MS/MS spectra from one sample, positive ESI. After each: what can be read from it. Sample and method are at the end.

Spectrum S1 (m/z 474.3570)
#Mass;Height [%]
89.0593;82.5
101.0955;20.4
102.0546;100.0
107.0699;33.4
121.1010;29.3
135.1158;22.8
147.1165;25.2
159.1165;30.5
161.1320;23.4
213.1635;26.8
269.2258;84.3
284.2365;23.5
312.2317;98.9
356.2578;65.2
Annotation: The ion is C29H48NO4+. RT = 22.0 min.
Assigned peaks: 356.2578 = C23H34NO2+; 312.2317 = C21H30NO+; 284.2365 = C20H30N+; 269.2258 = C20H29+; 213.1635 = C16H21+; 161.1320 = C12H17+; 159.1165 = C12H15+; 147.1165 = C11H15+; 135.1158 = C10H15+; 121.1010 = C9H13+; 107.0699 = C4H11O3+; 102.0546 = C4H8NO2+; 101.0955 = C6H13O+

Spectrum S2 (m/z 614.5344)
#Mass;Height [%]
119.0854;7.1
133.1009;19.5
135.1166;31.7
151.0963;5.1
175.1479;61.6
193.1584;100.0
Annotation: Ion formula probably C36H72NO6+. RT = 22.0 min.
Assigned peaks: 193.1584 = C13H21O+; 175.1479 = C13H19+; 151.0963 = C6H15O4+; 135.1166 = C10H15+; 133.1009 = C10H13+; 119.0854 = C9H11+

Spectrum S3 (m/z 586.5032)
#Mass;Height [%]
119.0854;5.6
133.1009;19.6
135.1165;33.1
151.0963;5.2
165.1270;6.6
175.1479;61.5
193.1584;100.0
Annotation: Ion formula probably C34H68NO6+. RT = 22.0 min.
Assigned peaks: 193.1584 = C13H21O+; 175.1479 = C13H19+; 165.1270 = C11H17O+; 151.0963 = C6H15O4+; 135.1165 = C10H15+; 133.1009 = C10H13+; 119.0854 = C9H11+

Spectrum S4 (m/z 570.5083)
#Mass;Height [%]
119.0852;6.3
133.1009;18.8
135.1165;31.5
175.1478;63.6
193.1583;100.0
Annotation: Best formula C34H64O5 as [M+NH4]+; not identified further. RT = 22.1 min.
Assigned peaks: 193.1583 = C13H21O+; 175.1478 = C13H19+; 135.1165 = C10H15+; 133.1009 = C10H13+; 119.0852 = C9H11+

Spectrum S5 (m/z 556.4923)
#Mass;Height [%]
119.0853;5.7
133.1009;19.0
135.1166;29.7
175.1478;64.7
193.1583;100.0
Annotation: Ion C33H66NO5+; neutral C33H62O5, RDBE 3; structure open. RT = 21.9 min.
Assigned peaks: 193.1583 = C13H21O+; 175.1478 = C13H19+; 135.1166 = C10H15+; 133.1009 = C10H13+; 119.0853 = C9H11+

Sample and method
Source given for the study: environmental samples
Mass spectrometer: Q Exactive
Preparation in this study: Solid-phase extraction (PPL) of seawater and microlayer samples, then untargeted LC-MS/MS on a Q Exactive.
Extract: solid-phase extraction (PPL)
Setting: seaspray mesocosm
Material: filter
Study: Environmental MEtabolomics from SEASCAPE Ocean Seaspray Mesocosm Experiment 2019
